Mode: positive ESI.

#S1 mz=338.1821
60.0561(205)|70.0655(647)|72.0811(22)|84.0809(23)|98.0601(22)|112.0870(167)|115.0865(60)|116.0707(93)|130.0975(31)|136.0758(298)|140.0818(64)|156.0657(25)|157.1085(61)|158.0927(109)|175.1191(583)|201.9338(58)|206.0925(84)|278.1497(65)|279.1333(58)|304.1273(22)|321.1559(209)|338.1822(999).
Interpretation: Ion formula C15H24N5O4+; adduct and structure open. Class: Carboxylic acids and derivatives. Retention time: 0.3 min.
Fragment ions: 338.1822 = precursor | 321.1559 = C15H21N4O4+ (loss of NH3) | 279.1333 = C14H19N2O4+ (loss of CH5N3) | 278.1497 = C14H20N3O3+ (loss of CH4N2O) | 206.0925 = C10H12N3O2+ | 175.1191 = C6H15N4O2+ | 158.0927 = C6H12N3O2+ | 157.1085 = C6H13N4O+ | 140.0818 = C6H10N3O+ | 136.0758 = C8H10NO+ | 130.0975 = C5H12N3O+ | 116.0707 = C5H10NO2+ | 115.0865 = C5H11N2O+ | 112.0870 = C5H10N3+ | 70.0655 = C4H8N+

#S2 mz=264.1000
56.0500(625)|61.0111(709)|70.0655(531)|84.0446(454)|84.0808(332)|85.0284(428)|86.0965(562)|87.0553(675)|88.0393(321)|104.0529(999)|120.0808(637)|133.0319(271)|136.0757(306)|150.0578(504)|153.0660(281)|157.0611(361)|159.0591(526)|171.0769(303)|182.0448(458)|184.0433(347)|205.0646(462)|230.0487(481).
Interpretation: C9H18N3O4S+; most likely C9H17N3O4S as [M+H]+. No structure assigned. Class: Carboxylic acids and derivatives. Retention time: 0.4 min.
Candidates for C9H17N3O4S [M+H]+, with the chance of each: Asn-Met, CSCCC(NC(=O)C(N)CC(N)=O)C(=O)O (0.47) | not listed (0.53)
Fragment ions: 205.0646 = C7H13N2O3S+ (loss of C2H5NO) | 184.0433 = C8H10NO2S+ (loss of CH8N2O2) | 171.0769 = C7H11N2O3+ (loss of C2H7NOS) | 159.0591 = C6H11N2OS+ | 157.0611 = C6H9N2O3+ | 153.0660 = C7H9N2O2+ | 150.0578 = C5H12NO2S+ | 136.0757 = C8H10NO+ | 133.0319 = C5H9O2S+ | 120.0808 = C8H10N+ | 104.0529 = C4H10NS+ | 88.0393 = C3H6NO2+ | 87.0553 = C3H7N2O+ | 86.0965 = C5H12N+ | 85.0284 = C4H5O2+ | 84.0808 = C5H10N+ | 84.0446 = C4H6NO+ | 70.0655 = C4H8N+ | 61.0111 = C2H5S+ | 56.0500 = C3H6N+

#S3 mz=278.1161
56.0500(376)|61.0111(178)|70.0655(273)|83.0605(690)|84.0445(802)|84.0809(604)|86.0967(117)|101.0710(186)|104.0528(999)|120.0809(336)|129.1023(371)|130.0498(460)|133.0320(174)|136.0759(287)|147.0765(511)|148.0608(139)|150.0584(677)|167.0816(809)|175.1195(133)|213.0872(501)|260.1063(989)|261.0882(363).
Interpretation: C10H20N3O4S+; most likely C10H19N3O4S as [M+H]+. No structure assigned. Class: Carboxylic acids and derivatives. Retention time: 0.4 min.
Candidates for C10H19N3O4S [M+H]+, with the chance of each: Gln-Met, CSCCC(NC(=O)C(N)CCC(N)=O)C(=O)O (0.23) | not listed (0.77)
Fragment ions: 260.1063 = C10H18N3O3S+ (loss of H2O) | 213.0872 = C9H13N2O4+ (loss of CH7NS) | 167.0816 = C8H11N2O2+ | 150.0584 = C5H12NO2S+ | 148.0608 = C5H10NO4+ | 147.0765 = C5H11N2O3+ | 136.0759 = C8H10NO+ | 133.0320 = C5H9O2S+ | 130.0498 = C5H8NO3+ | 129.1023 = C6H13N2O+ | 120.0809 = C8H10N+ | 104.0528 = C4H10NS+ | 101.0710 = C4H9N2O+ | 86.0967 = C5H12N+ | 84.0809 = C5H10N+ | 84.0445 = C4H6NO+ | 83.0605 = C4H7N2+ | 70.0655 = C4H8N+ | 61.0111 = C2H5S+ | 56.0500 = C3H6N+

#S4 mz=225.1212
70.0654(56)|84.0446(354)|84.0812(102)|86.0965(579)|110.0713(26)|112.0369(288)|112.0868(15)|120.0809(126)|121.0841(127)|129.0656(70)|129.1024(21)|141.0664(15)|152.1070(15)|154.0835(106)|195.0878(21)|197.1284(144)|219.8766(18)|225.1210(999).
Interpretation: C9H18N2NaO3+; most likely C9H18N2O3 as [M+Na]+. No structure assigned. Class: Carboxylic acids and derivatives. This ion alone may not settle the call. Retention time: 0.5 min.
Fragment ions: 225.1210 = precursor | 154.0835 = C6H13NNaO2+ (loss of C3H5NO) | 129.0656 = C5H9N2O2+ (loss of C4H9NaO) | 120.0809 = C8H10N+ | 112.0369 = C3H7NNaO2+ | 86.0965 = C5H12N+ | 84.0812 = C5H10N+ | 84.0446 = C4H6NO+ | 70.0654 = C4H8N+

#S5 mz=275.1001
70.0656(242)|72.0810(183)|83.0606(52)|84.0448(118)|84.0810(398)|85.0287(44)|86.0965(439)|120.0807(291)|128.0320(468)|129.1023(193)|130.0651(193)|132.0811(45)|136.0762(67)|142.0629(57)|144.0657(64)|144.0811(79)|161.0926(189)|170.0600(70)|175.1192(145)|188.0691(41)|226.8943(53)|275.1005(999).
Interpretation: C12H16N2NaO4+; most likely C12H16N2O4 as [M+Na]+. No structure assigned. Class: Carboxylic acids and derivatives. Retention time: 0.6 min.
Candidates for C12H16N2O4 [M+Na]+, with the chance of each: H-Phe-Ser-OH, NC(Cc1ccccc1)C(=O)NC(CO)C(=O)O (0.17) | Ser-phe, NC(CO)C(=O)NC(Cc1ccccc1)C(=O)O (0.05) | not listed (0.78)
Fragment ions: 275.1005 = precursor | 188.0691 = C9H11NNaO2+ (loss of C3H5NO2) | 170.0600 = C11H8NO+ | 161.0926 = C6H13N2O3+ | 144.0811 = C10H10N+ | 144.0657 = C6H10NO3+ | 142.0629 = C8H9NNa+ | 136.0762 = C8H10NO+ | 132.0811 = C9H10N+ | 130.0651 = C9H8N+ | 129.1023 = C6H13N2O+ | 128.0320 = C3H7NNaO3+ | 120.0807 = C8H10N+ | 86.0965 = C5H12N+ | 85.0287 = C4H5O2+ | 84.0810 = C5H10N+ | 84.0448 = C4H6NO+ | 83.0606 = C4H7N2+ | 72.0810 = C4H10N+ | 70.0656 = C4H8N+

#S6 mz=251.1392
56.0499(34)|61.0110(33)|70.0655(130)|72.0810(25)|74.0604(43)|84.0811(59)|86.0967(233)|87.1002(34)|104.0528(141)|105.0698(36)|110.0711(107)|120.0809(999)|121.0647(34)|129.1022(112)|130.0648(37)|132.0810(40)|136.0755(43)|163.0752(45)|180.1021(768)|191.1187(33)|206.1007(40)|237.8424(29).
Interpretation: C13H19N2O3+; most likely C13H18N2O3 as [M+H]+. No structure assigned. Retention time: 2.3 min.
Fragment ions: 180.1021 = C10H14NO2+ (loss of C3H5NO) | 163.0752 = C10H11O2+ (loss of C3H8N2O) | 136.0755 = C8H10NO+ | 132.0810 = C9H10N+ | 129.1022 = C6H13N2O+ | 120.0809 = C8H10N+ | 86.0967 = C5H12N+ | 84.0811 = C5H10N+ | 74.0604 = C3H8NO+ | 70.0655 = C4H8N+

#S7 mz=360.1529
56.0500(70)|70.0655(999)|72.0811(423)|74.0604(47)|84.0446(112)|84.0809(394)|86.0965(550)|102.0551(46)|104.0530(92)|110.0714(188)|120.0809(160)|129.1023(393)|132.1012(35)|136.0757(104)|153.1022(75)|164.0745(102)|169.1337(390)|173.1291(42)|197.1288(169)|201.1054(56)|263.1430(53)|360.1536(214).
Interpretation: C16H21F3N3O3+ fits the precursor and fragments; [M+H]+ of C16H20F3N3O3. Structure not assigned. Retention time: 2.5 min.
Fragment ions: 360.1536 = precursor | 201.1054 = C6H15F2N2O3+ | 173.1291 = C8H17N2O2+ | 169.1337 = C9H17N2O+ | 164.0745 = C9H9FN2+• | 153.1022 = C8H13N2O+ | 136.0757 = C8H10NO+ | 129.1023 = C6H13N2O+ | 120.0809 = C8H10N+ | 110.0714 = C5H8N3+ | 102.0551 = C4H8NO2+ | 86.0965 = C5H12N+ | 84.0809 = C5H10N+ | 84.0446 = C4H6NO+ | 74.0604 = C3H8NO+ | 72.0811 = C4H10N+ | 70.0655 = C4H8N+ | 56.0500 = C3H6N+

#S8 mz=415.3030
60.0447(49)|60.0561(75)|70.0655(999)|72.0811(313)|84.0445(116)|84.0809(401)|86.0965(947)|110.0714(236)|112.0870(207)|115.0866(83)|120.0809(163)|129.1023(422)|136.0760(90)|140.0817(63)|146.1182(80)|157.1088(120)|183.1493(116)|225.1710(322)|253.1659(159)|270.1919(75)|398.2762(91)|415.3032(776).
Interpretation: C19H39N6O4+; most likely C19H38N6O4 as [M+H]+. No structure assigned. Class: Polypeptides. Retention time: 2.8 min.
Fragment ions: 415.3032 = precursor | 398.2762 = C19H36N5O4+ (loss of NH3) | 270.1919 = C12H24N5O2+ | 253.1659 = C12H21N4O2+ | 225.1710 = C11H21N4O+ | 183.1493 = C10H19N2O+ | 157.1088 = C6H13N4O+ | 146.1182 = C7H16NO2+ | 140.0817 = C6H10N3O+ | 136.0760 = C8H10NO+ | 129.1023 = C6H13N2O+ | 120.0809 = C8H10N+ | 115.0866 = C5H11N2O+ | 112.0870 = C5H10N3+ | 110.0714 = C5H8N3+ | 86.0965 = C5H12N+ | 84.0809 = C5H10N+ | 84.0445 = C4H6NO+ | 72.0811 = C4H10N+ | 70.0655 = C4H8N+ | 60.0447 = C2H6NO+

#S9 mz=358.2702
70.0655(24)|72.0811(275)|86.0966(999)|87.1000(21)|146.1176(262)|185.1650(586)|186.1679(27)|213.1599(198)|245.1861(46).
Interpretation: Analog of H-Leu-Ile-OH (CCC(C)C(NC(=O)C(N)CC(C)C)C(=O)O); mass difference +113.0841, +C6H11NO. 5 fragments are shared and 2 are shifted. That gives C18H35N3O4 ([M+H]+). Likely change: a leucine or isoleucine residue added. The scaffold is a hypothesis. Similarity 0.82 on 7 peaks. Retention time: 3.5 min.
Fragment ions: 245.1861 = C12H25N2O3+ | 185.1650 = C10H21N2O+ | 146.1176 = C7H16NO2+ | 86.0966 = C5H12N+ | 72.0811 = C4H10N+ | 70.0655 = C4H8N+

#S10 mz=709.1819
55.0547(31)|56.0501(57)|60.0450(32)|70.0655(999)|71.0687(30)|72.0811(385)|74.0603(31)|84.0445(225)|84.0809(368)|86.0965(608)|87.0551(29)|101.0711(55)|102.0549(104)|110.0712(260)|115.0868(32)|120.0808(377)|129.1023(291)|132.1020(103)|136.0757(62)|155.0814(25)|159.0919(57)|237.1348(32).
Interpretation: Ion C22H38N4O20P+; neutral C22H37N4O20P, RDBE 7; structure open. Retention time: 3.6 min.
Fragment ions: 159.0919 = C10H11N2+ | 136.0757 = C8H10NO+ | 132.1020 = C6H14NO2+ | 129.1023 = C6H13N2O+ | 120.0808 = C8H10N+ | 110.0712 = C5H8N3+ | 102.0549 = C4H8NO2+ | 101.0711 = C4H9N2O+ | 86.0965 = C5H12N+ | 84.0809 = C5H10N+ | 84.0445 = C4H6NO+ | 72.0811 = C4H10N+ | 70.0655 = C4H8N+ | 56.0501 = C3H6N+

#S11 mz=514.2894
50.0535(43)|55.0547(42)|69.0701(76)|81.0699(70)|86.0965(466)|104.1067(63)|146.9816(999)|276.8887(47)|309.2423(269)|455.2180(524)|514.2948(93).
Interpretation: Lipid LPC 16:2 (C24H46NO7P, [M+Na]+); chains and positions are not fixed. Retention time: 5.3 min.
Fragment ions: 514.2948 = precursor | 455.2180 = C21H37NaO7P+ (loss of C3H9N) | 309.2423 = C19H33O3+ | 146.9816 = C2H5NaO4P+ | 104.1067 = C5H14NO+ | 86.0965 = C5H12N+ | 81.0699 = C6H9+ | 69.0701 = C5H9+ | 55.0547 = C4H7+

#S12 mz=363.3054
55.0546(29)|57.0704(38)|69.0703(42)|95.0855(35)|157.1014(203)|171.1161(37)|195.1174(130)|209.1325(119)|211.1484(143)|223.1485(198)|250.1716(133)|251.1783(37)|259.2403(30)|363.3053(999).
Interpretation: Ion formula C27H39+; adduct and structure open. Retention time: 6.7 min.
Fragment ions: 363.3053 = precursor | 250.1716 = C19H22+• | 223.1485 = C17H19+ | 211.1484 = C16H19+ | 209.1325 = C16H17+ | 195.1174 = C15H15+ | 171.1161 = C13H15+ | 157.1014 = C12H13+ | 95.0855 = C7H11+ | 69.0703 = C5H9+ | 57.0704 = C4H9+ | 55.0546 = C4H7+

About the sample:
Sample origin: Mus musculus
Mass spectrometer: Q Exactive
Run details: extract: methanol-water (1:1); method: reverse phase C18, positive ESI, Q Exactive; material: stomach
Dataset: ABX 3D Mouse Plates 1-16
